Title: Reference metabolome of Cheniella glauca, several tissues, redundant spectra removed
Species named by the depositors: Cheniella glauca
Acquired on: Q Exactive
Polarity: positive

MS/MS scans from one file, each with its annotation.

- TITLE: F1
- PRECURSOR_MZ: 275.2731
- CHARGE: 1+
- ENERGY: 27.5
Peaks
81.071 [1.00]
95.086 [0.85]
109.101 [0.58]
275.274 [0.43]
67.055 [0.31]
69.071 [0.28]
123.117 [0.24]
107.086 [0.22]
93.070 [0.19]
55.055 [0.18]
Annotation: Ion formula C20H35+; adduct and structure open. Confidence 1.00.
Fragment ions: 275.274 C20H35+ (precursor); 123.117 C9H15+; 109.101 C8H13+; 107.086 C8H11+; 95.086 C7H11+; 93.070 C7H9+; 81.071 C6H9+; 69.071 C5H9+; 67.055 C5H7+; 55.055 C4H7+
Possible structures for C20H36O [M+H-H2O]+ (probability): icosa-9,11,14-trien-8-ol, CCCCCC=CCC=CC=CC(O)CCCCCCC: 0.06; 6R,7S-Epoxy-3Z,9Z-eicosadiene, CCC=CCC1OC1CC=CCCCCCCCCCC: 0.04; not listed: 0.90

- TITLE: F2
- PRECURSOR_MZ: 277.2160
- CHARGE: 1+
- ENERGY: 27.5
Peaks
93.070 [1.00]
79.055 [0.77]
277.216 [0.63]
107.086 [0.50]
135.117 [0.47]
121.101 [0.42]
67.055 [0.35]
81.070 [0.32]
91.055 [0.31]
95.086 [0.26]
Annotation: Ion formula C18H29O2+; adduct and structure open. Confidence 1.00.
Fragment ions: 277.216 C18H29O2+ (precursor); 135.117 C10H15+; 121.101 C9H13+; 107.086 C8H11+; 95.086 C7H11+; 93.070 C7H9+; 91.055 C7H7+; 81.070 C6H9+; 79.055 C6H7+; 67.055 C5H7+

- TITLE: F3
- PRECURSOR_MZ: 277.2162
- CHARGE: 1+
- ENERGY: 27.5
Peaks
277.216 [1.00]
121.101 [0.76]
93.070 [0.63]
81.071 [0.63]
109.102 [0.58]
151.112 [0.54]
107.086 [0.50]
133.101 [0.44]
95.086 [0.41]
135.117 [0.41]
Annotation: Ion formula C18H29O2+; adduct and structure open. Likely class: Prenol lipids. Confidence 1.00.
Fragment ions: 277.216 C18H29O2+ (precursor); 151.112 C10H15O+; 135.117 C10H15+; 133.101 C10H13+; 121.101 C9H13+; 109.102 C8H13+; 107.086 C8H11+; 95.086 C7H11+; 93.070 C7H9+; 81.071 C6H9+

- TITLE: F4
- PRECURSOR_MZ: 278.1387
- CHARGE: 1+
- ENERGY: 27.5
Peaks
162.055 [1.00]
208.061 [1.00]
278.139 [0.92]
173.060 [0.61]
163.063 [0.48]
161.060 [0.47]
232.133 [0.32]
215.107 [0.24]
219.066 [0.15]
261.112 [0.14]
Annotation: Ion formula C15H20NO4+; adduct and structure open. Confidence 0.99.
Fragment ions: 278.139 C15H20NO4+ (precursor); 261.112 C15H17O4+ loss of NH3; 232.133 C14H18NO2+ loss of CH2O2; 219.066 C12H11O4+ loss of C3H9N; 215.107 C14H15O2+ loss of CH5NO2; 208.061 C10H10NO4+ loss of C5H10; 173.060 C11H9O2+; 163.063 C9H9NO2+•; 162.055 C9H8NO2+; 161.060 C10H9O2+

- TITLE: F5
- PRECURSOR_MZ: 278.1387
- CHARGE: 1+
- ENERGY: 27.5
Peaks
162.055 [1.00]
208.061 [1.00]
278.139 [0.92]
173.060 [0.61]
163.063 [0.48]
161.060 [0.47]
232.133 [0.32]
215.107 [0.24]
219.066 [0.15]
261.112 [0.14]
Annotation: Ion formula C15H20NO4+; adduct and structure open. Confidence 0.99.
Fragment ions: 278.139 C15H20NO4+ (precursor); 261.112 C15H17O4+ loss of NH3; 232.133 C14H18NO2+ loss of CH2O2; 219.066 C12H11O4+ loss of C3H9N; 215.107 C14H15O2+ loss of CH5NO2; 208.061 C10H10NO4+ loss of C5H10; 173.060 C11H9O2+; 163.063 C9H9NO2+•; 162.055 C9H8NO2+; 161.060 C10H9O2+

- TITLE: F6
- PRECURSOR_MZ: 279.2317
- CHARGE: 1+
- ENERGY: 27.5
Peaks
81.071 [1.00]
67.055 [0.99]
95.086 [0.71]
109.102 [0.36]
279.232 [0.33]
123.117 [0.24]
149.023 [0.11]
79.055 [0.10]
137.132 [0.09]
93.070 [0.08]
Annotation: Ion formula C18H31O2+; adduct and structure open. Likely class: Fatty Acyls. Confidence 1.00.
Fragment ions: 279.232 C18H31O2+ (precursor); 137.132 C10H17+; 123.117 C9H15+; 109.102 C8H13+; 95.086 C7H11+; 93.070 C7H9+; 81.071 C6H9+; 79.055 C6H7+; 67.055 C5H7+

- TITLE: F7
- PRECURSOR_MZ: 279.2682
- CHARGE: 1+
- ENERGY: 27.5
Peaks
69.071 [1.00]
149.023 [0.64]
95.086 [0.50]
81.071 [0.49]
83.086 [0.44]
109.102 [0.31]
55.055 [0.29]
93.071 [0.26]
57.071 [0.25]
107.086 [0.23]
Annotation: Ion formula C19H35O+; adduct and structure open. Confidence 1.00.
Fragment ions: 109.102 C8H13+; 107.086 C8H11+; 95.086 C7H11+; 93.071 C7H9+; 83.086 C6H11+; 81.071 C6H9+; 69.071 C5H9+; 57.071 C4H9+; 55.055 C4H7+

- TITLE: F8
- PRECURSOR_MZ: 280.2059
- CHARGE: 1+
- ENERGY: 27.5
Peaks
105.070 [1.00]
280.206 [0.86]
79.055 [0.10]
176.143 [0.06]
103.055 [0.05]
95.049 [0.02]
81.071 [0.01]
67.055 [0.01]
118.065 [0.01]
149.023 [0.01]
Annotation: Ion formula C20H26N+; adduct and structure open. Confidence 0.99.
Fragment ions: 280.206 C20H26N+ (precursor); 176.143 C12H18N+; 105.070 C8H9+; 103.055 C8H7+; 79.055 C6H7+

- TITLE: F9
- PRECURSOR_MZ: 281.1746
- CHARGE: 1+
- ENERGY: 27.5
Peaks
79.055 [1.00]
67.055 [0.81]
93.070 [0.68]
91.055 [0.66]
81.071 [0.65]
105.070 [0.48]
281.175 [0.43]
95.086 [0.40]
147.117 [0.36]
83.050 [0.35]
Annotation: Ion formula C16H25O4+; adduct and structure open. Confidence 1.00.
Fragment ions: 281.175 C16H25O4+ (precursor); 147.117 C11H15+; 105.070 C8H9+; 95.086 C7H11+; 93.070 C7H9+; 91.055 C7H7+; 83.050 C5H7O+; 81.071 C6H9+; 79.055 C6H7+; 67.055 C5H7+

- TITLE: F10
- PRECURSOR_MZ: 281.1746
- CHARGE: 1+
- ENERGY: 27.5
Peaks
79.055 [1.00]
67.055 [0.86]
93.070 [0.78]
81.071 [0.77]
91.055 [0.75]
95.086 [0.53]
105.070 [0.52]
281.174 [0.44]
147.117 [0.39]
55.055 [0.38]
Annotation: Ion formula C16H25O4+; adduct and structure open. Confidence 1.00.
Fragment ions: 281.174 C16H25O4+ (precursor); 147.117 C11H15+; 105.070 C8H9+; 95.086 C7H11+; 93.070 C7H9+; 91.055 C7H7+; 81.071 C6H9+; 79.055 C6H7+; 67.055 C5H7+; 55.055 C4H7+

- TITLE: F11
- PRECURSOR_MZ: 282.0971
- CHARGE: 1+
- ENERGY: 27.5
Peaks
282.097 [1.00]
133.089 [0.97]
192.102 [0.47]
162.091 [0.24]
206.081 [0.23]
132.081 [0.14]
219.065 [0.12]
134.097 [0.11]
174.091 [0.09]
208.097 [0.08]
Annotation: Likely formula C13H15NO6 ([M+H]+, ion C13H16NO6+). Confidence 0.94.
Fragment ions: 282.097 C13H16NO6+ (precursor); 219.065 C12H11O4+ loss of CH5NO2; 208.097 C11H14NO3+ loss of C2H2O3; 206.081 C11H12NO3+ loss of C2H4O3; 192.102 C11H14NO2+ loss of C2H2O4; 174.091 C11H12NO+; 162.091 C10H12NO+; 134.097 C9H12N+; 133.089 C9H11N+•; 132.081 C9H10N+

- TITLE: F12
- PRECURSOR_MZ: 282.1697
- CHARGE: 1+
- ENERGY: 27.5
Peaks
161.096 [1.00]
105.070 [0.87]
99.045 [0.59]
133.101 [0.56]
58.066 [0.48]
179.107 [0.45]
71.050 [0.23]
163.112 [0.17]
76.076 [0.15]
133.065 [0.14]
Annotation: Ion formula C15H24NO4+; adduct and structure open. Confidence 0.98.
Fragment ions: 179.107 C11H15O2+; 163.112 C11H15O+; 161.096 C11H13O+; 133.101 C10H13+; 133.065 C9H9O+; 105.070 C8H9+; 99.045 C5H7O2+; 76.076 C3H10NO+; 71.050 C4H7O+; 58.066 C3H8N+

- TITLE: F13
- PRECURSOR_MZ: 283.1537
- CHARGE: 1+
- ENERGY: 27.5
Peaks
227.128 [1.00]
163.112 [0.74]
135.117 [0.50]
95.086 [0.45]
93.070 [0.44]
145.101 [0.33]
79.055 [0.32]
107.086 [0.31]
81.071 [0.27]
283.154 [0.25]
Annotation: Likely formula C15H22O5 ([M+H]+, ion C15H23O5+). Confidence 0.81.
Fragment ions: 283.154 C15H23O5+ (precursor); 227.128 C12H19O4+ loss of C3H4O; 163.112 C11H15O+; 145.101 C11H13+; 135.117 C10H15+; 107.086 C8H11+; 95.086 C7H11+; 93.070 C7H9+; 81.071 C6H9+; 79.055 C6H7+

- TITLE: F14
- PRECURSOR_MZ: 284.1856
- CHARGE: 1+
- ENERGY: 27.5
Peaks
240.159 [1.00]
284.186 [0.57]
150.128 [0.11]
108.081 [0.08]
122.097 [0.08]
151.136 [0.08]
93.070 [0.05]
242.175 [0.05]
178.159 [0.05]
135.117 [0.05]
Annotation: Ion formula C15H26NO4+; adduct and structure open. Confidence 0.98.
Fragment ions: 284.186 C15H26NO4+ (precursor); 242.175 C13H24NO3+ loss of C2H2O; 240.159 C13H22NO3+ loss of C2H4O; 178.159 C12H20N+; 150.128 C10H16N+; 135.117 C10H15+; 122.097 C8H12N+; 108.081 C7H10N+; 93.070 C7H9+

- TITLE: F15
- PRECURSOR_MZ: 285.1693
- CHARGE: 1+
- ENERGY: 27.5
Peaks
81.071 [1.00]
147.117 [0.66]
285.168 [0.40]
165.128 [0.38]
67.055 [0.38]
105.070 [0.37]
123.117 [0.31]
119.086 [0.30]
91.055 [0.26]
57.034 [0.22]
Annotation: Ion formula C15H25O5+; adduct and structure open. Confidence 0.99.
Fragment ions: 285.168 C15H25O5+ (precursor); 165.128 C11H17O+; 147.117 C11H15+; 123.117 C9H15+; 119.086 C9H11+; 105.070 C8H9+; 91.055 C7H7+; 81.071 C6H9+; 67.055 C5H7+; 57.034 C3H5O+

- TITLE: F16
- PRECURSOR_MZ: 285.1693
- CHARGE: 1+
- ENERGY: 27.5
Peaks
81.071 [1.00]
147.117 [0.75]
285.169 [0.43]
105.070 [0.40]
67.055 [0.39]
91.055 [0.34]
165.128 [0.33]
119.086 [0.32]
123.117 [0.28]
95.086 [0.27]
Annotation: Ion formula C15H25O5+; adduct and structure open. Confidence 0.99.
Fragment ions: 285.169 C15H25O5+ (precursor); 165.128 C11H17O+; 147.117 C11H15+; 123.117 C9H15+; 119.086 C9H11+; 105.070 C8H9+; 95.086 C7H11+; 91.055 C7H7+; 81.071 C6H9+; 67.055 C5H7+

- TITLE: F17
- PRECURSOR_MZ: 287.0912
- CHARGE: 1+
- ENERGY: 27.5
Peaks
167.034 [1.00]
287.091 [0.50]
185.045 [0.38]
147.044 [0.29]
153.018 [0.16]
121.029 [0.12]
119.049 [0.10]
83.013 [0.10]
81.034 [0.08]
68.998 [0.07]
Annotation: [M+H]+ of C16H14O5. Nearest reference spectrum Sakuranetin, c1(O)cc(OC)cc2c1C(=O)CC(c1ccc(O)cc1)O2; the fit is partial, so an isomer is as likely. Ambiguous: Helichrysetin (COc1cc(O)cc(O)c1C(=O)C=Cc1ccc(O)cc1) fits too. (Phenylpropanoids and polyketides / Flavonoids).
Fragment ions: 287.091 C16H15O5+ (precursor); 185.045 C8H9O5+; 167.034 C8H7O4+; 147.044 C9H7O2+; 119.049 C8H7O+; 68.998 C3HO2+

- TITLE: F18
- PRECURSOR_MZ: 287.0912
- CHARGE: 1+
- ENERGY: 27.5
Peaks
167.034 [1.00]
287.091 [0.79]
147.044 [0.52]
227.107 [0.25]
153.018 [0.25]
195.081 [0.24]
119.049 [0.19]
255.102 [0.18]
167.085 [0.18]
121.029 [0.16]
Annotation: Likely formula C16H14O5 ([M+H]+, ion C16H15O5+). Confidence 1.00.
Fragment ions: 287.091 C16H15O5+ (precursor); 195.081 C14H11O+ loss of C2H4O4; 167.085 C13H11+; 167.034 C8H7O4+; 153.018 C7H5O4+; 147.044 C9H7O2+; 121.029 C7H5O2+; 119.049 C8H7O+
Possible structures for C16H14O5 [M+H]+ (probability): Sakuranetin, COc1cc(O)c2c(c1)OC(c1ccc(O)cc1)CC2=O: 0.30; Poriol, Cc1c(O)cc2c(c1O)C(=O)CC(c1ccc(O)cc1)O2: 0.15; COc1cc(O)cc2c1C(=O)CC(c1ccc(O)cc1)O2: 0.04; not listed: 0.51

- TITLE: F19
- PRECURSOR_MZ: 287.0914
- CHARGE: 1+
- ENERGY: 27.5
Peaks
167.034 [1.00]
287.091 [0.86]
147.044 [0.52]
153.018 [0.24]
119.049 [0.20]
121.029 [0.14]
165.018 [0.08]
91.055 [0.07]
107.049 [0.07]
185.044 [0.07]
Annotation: [M+H]+ of C16H14O5. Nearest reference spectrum Sakuranetin, COc1cc(O)c2c(c1)OC(c1ccc(O)cc1)CC2=O; the fit is partial, so an isomer is as likely. (Flavonoids).
Fragment ions: 287.091 C16H15O5+ (precursor); 185.044 C8H9O5+; 167.034 C8H7O4+; 165.018 C8H5O4+; 153.018 C7H5O4+; 147.044 C9H7O2+; 121.029 C7H5O2+; 119.049 C8H7O+; 107.049 C7H7O+; 91.055 C7H7+

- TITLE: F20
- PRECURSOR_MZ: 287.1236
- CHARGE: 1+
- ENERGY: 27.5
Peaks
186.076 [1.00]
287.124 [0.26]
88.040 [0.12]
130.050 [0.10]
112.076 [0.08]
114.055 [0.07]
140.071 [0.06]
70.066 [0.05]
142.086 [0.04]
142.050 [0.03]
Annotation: Ion formula C12H19N2O6+; adduct and structure open. Likely class: Carboxylic acids and derivatives. Confidence 1.00.
Fragment ions: 287.124 C12H19N2O6+ (precursor); 186.076 C8H12NO4+; 140.071 C7H10NO2+; 130.050 C5H8NO3+; 114.055 C5H8NO2+; 112.076 C6H10NO+; 88.040 C3H6NO2+; 70.066 C4H8N+

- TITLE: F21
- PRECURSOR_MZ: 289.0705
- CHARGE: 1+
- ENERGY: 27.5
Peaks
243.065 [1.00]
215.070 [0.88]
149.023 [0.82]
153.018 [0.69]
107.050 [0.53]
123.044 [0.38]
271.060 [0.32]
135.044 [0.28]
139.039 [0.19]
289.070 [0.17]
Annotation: Dihydrokaempferol, C15H12O6, [M+H]+, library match (level 2). SMILES O=C1c2c(O)cc(O)cc2OC(c2ccc(O)cc2)C1O Isomers are not excluded. Belongs to Phenylpropanoids and polyketides / Flavonoids.
Fragment ions: 289.070 C15H13O6+ (precursor); 271.060 C15H11O5+ loss of H2O; 243.065 C14H11O4+ loss of CH2O2; 215.070 C13H11O3+ loss of C2H2O3; 153.018 C7H5O4+; 149.023 C8H5O3+; 139.039 C7H7O3+; 135.044 C8H7O2+; 123.044 C7H7O2+; 107.050 C7H7O+

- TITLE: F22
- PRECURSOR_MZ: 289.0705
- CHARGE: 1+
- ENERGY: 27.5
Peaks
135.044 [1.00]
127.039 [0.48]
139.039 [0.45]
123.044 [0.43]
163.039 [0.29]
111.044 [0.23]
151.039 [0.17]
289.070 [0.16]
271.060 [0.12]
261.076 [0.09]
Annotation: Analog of Dihydrodaidzein (O=C1c2ccc(O)cc2OCC1c1ccc(O)cc1); mass difference +31.9898, +O2. Likely C15H12O6, observed as [M+H]+. The formula is firmer than the structure.
Fragment ions: 289.070 C15H13O6+ (precursor); 271.060 C15H11O5+ loss of H2O; 261.076 C14H13O5+ loss of CO; 163.039 C9H7O3+; 151.039 C8H7O3+; 139.039 C7H7O3+; 135.044 C8H7O2+; 127.039 C6H7O3+; 123.044 C7H7O2+; 111.044 C6H7O2+

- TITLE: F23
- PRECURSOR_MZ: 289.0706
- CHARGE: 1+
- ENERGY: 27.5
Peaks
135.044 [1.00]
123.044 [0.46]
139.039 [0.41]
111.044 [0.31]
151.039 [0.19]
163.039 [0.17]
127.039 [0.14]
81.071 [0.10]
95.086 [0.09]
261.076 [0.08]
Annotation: Likely formula C15H12O6 ([M+H]+, ion C15H13O6+). Confidence 0.96.
Fragment ions: 261.076 C14H13O5+ loss of CO; 163.039 C9H7O3+; 151.039 C8H7O3+; 139.039 C7H7O3+; 135.044 C8H7O2+; 127.039 C6H7O3+; 123.044 C7H7O2+; 111.044 C6H7O2+
Possible structures for C15H12O6 [M+H]+ (probability): 2-(3,4-dihydroxyphenyl)-2H-chromene-3,5,7-triol, OC1=Cc2c(O)cc(O)cc2OC1c1ccc(O)c(O)c1: 0.11; O=C1Oc2cc(O)cc(O)c2CC1c1ccc(O)cc1O: 0.03; 2-(2,6-dihydroxyphenyl)-5,7-dihydroxy-4H-chromen-3-one, O=C1Cc2c(O)cc(O)cc2OC1c1c(O)cccc1O: 0.03; not listed: 0.83

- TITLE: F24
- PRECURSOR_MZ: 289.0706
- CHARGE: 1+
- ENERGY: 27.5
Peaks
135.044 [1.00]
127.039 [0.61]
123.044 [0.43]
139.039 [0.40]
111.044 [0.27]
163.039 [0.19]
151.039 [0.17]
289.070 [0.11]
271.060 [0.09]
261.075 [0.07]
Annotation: Likely formula C15H12O6 ([M+H]+, ion C15H13O6+). Confidence 0.95.
Fragment ions: 289.070 C15H13O6+ (precursor); 271.060 C15H11O5+ loss of H2O; 261.075 C14H13O5+ loss of CO; 163.039 C9H7O3+; 151.039 C8H7O3+; 139.039 C7H7O3+; 135.044 C8H7O2+; 127.039 C6H7O3+; 123.044 C7H7O2+; 111.044 C6H7O2+
Possible structures for C15H12O6 [M+H]+ (probability): 2-(3,4-dihydroxyphenyl)-2H-chromene-3,5,7-triol, OC1=Cc2c(O)cc(O)cc2OC1c1ccc(O)c(O)c1: 0.12; Oc1ccc2c(c1)OC1c3c(O)cc(O)cc3OC2C1O: 0.06; 2-(2,6-dihydroxyphenyl)-5,7-dihydroxy-4H-chromen-3-one, O=C1Cc2c(O)cc(O)cc2OC1c1c(O)cccc1O: 0.05; not listed: 0.77

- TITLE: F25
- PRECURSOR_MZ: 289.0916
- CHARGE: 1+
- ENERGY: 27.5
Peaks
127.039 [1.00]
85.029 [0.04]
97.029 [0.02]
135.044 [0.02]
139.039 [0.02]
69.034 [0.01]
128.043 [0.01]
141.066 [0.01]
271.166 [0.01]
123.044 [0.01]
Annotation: Ion formula C12H17O8+; adduct and structure open. Confidence 1.00.
Fragment ions: 127.039 C6H7O3+; 85.029 C4H5O2+

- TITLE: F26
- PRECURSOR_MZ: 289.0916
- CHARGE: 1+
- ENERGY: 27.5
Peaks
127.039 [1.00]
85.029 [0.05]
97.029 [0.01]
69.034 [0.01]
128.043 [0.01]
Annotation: Ion formula C12H17O8+; adduct and structure open. Confidence 1.00.
Fragment ions: 127.039 C6H7O3+; 85.029 C4H5O2+

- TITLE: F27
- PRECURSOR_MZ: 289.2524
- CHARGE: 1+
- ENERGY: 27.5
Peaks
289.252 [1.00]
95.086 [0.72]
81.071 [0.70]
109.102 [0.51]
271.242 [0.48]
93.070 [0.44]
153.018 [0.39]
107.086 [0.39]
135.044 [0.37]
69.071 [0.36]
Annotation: Ion formula C20H33O+; adduct and structure open. Confidence 1.00.
Fragment ions: 289.252 C20H33O+ (precursor); 271.242 C20H31+ loss of H2O; 109.102 C8H13+; 107.086 C8H11+; 95.086 C7H11+; 93.070 C7H9+; 81.071 C6H9+; 69.071 C5H9+

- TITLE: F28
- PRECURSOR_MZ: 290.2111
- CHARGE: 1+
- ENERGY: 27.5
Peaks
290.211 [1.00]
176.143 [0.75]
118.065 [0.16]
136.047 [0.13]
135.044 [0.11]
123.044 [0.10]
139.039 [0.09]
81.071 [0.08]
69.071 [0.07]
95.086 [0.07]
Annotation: Ion formula C18H28NO2+; adduct and structure open. Confidence 0.98.
Fragment ions: 290.211 C18H28NO2+ (precursor); 176.143 C12H18N+; 135.044 C8H7O2+; 123.044 C7H7O2+; 118.065 C8H8N+; 95.086 C7H11+; 81.071 C6H9+; 69.071 C5H9+

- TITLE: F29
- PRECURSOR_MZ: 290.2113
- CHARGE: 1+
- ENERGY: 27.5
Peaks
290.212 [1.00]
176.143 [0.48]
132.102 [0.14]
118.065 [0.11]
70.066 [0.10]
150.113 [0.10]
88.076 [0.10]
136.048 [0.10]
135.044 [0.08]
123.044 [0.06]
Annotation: Ion formula C18H28NO2+; adduct and structure open. Confidence 0.98.
Fragment ions: 290.212 C18H28NO2+ (precursor); 176.143 C12H18N+; 135.044 C8H7O2+; 132.102 C6H14NO2+; 123.044 C7H7O2+; 118.065 C8H8N+; 88.076 C4H10NO+; 70.066 C4H8N+

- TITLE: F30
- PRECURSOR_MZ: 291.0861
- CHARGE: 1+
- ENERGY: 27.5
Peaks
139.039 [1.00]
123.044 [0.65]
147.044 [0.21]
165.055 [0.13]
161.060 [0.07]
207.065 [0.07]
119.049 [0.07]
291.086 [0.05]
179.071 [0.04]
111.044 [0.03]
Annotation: [M+H]+, C15H14O6, c1(O)cc(C2Oc3cc(O)cc(O)c3CC2O)ccc1O, epicatechin [level 2] Alternative with the same formula: 3`,4,4`,5,7-Pentahydroxyflavan (Oc1cc(O)c2c(c1)OC(c1ccc(O)c(O)c1)CC2O). Class: Phenylpropanoids and polyketides / Flavonoids.
Fragment ions: 291.086 C15H15O6+ (precursor); 207.065 C11H11O4+ loss of C4H4O2; 179.071 C10H11O3+; 165.055 C9H9O3+; 161.060 C10H9O2+; 147.044 C9H7O2+; 139.039 C7H7O3+; 123.044 C7H7O2+; 119.049 C8H7O+; 111.044 C6H7O2+

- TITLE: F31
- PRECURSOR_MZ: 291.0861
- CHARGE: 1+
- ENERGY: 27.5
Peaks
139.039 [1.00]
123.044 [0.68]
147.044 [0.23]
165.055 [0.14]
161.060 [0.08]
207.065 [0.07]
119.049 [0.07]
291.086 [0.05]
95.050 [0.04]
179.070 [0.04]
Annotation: C15H14O6, seen as [M+H]+. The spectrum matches epicatechin, c1(O)cc(C2Oc3cc(O)cc(O)c3CC2O)ccc1O (MSI level 2). Could also be 3`,4,4`,5,7-Pentahydroxyflavan (Oc1cc(O)c2c(c1)OC(c1ccc(O)c(O)c1)CC2O). (Phenylpropanoids and polyketides / Flavonoids).
Fragment ions: 291.086 C15H15O6+ (precursor); 207.065 C11H11O4+ loss of C4H4O2; 179.070 C10H11O3+; 165.055 C9H9O3+; 161.060 C10H9O2+; 147.044 C9H7O2+; 139.039 C7H7O3+; 123.044 C7H7O2+; 119.049 C8H7O+; 95.050 C6H7O+

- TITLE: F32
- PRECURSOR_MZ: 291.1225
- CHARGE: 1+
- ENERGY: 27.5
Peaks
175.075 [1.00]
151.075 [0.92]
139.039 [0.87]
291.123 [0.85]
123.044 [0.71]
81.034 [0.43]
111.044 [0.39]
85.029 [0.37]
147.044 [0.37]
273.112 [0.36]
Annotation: Ion formula C16H19O5+; adduct and structure open. Confidence 0.99.
Fragment ions: 291.123 C16H19O5+ (precursor); 273.112 C16H17O4+ loss of H2O; 175.075 C11H11O2+; 151.075 C9H11O2+; 147.044 C9H7O2+; 139.039 C7H7O3+; 123.044 C7H7O2+; 111.044 C6H7O2+; 85.029 C4H5O2+; 81.034 C5H5O+

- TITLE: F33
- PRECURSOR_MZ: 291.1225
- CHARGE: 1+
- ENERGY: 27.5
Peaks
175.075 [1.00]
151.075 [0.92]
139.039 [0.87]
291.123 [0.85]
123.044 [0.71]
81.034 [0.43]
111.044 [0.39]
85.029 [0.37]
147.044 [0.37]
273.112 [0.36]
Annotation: Ion formula C16H19O5+; adduct and structure open. Confidence 0.99.
Fragment ions: 291.123 C16H19O5+ (precursor); 273.112 C16H17O4+ loss of H2O; 175.075 C11H11O2+; 151.075 C9H11O2+; 147.044 C9H7O2+; 139.039 C7H7O3+; 123.044 C7H7O2+; 111.044 C6H7O2+; 85.029 C4H5O2+; 81.034 C5H5O+

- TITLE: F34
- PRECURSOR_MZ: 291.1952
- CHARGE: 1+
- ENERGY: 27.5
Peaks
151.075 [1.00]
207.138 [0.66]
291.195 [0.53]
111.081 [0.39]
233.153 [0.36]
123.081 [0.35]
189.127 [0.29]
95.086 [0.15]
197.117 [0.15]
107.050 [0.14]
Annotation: Ion formula C18H27O3+; adduct and structure open. Confidence 0.99.
Fragment ions: 291.195 C18H27O3+ (precursor); 233.153 C15H21O2+ loss of C3H6O; 207.138 C13H19O2+ loss of C5H8O; 197.117 C11H17O3+ loss of C7H10; 189.127 C13H17O+; 151.075 C9H11O2+; 123.081 C8H11O+; 111.081 C7H11O+; 107.050 C7H7O+; 95.086 C7H11+

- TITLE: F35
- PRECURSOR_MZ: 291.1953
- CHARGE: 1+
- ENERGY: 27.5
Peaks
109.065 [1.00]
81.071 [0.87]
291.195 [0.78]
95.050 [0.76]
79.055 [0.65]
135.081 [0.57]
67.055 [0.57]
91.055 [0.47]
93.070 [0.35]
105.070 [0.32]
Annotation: Ion formula C18H27O3+; adduct and structure open. Confidence 1.00.
Fragment ions: 291.195 C18H27O3+ (precursor); 135.081 C9H11O+; 109.065 C7H9O+; 105.070 C8H9+; 95.050 C6H7O+; 93.070 C7H9+; 91.055 C7H7+; 81.071 C6H9+; 79.055 C6H7+; 67.055 C5H7+

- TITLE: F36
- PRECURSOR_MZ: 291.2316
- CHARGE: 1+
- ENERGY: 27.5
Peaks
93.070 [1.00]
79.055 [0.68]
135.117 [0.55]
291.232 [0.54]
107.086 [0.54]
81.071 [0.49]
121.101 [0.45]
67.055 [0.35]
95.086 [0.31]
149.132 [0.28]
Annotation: Ion formula C19H31O2+; adduct and structure open. Likely class: Fatty Acyls. Confidence 1.00.
Fragment ions: 291.232 C19H31O2+ (precursor); 149.132 C11H17+; 135.117 C10H15+; 121.101 C9H13+; 107.086 C8H11+; 95.086 C7H11+; 93.070 C7H9+; 81.071 C6H9+; 79.055 C6H7+; 67.055 C5H7+

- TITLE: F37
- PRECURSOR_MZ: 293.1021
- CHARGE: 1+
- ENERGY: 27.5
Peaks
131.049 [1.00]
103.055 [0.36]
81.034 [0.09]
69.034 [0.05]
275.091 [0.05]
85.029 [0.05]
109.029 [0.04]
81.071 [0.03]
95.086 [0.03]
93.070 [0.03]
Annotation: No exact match. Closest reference: Glucopyranose, 1-O-[(2E)-3-(2-hydroxyphenyl)-1-oxo-2-propen-1-yl]-, O=C(C=Cc1ccccc1O)OC1OC(CO)C(O)C(O)C1O ([M+H-H2O]+ 309.0969), shifted by -15.9949 (-O). Ion formula C15H17O6+. The scaffold is a hypothesis.
Fragment ions: 275.091 C15H15O5+ loss of H2O; 131.049 C9H7O+; 109.029 C6H5O2+; 103.055 C8H7+; 85.029 C4H5O2+; 81.034 C5H5O+; 69.034 C4H5O+

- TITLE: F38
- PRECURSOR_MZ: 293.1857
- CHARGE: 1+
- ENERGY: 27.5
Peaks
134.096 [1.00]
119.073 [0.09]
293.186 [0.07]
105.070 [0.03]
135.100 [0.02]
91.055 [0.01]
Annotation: Likely formula C16H24N2O3 ([M+H]+, ion C16H25N2O3+). Likely class: Carboxylic acids and derivatives. Confidence 0.99.
Fragment ions: 293.186 C16H25N2O3+ (precursor); 134.096 C9H12N+
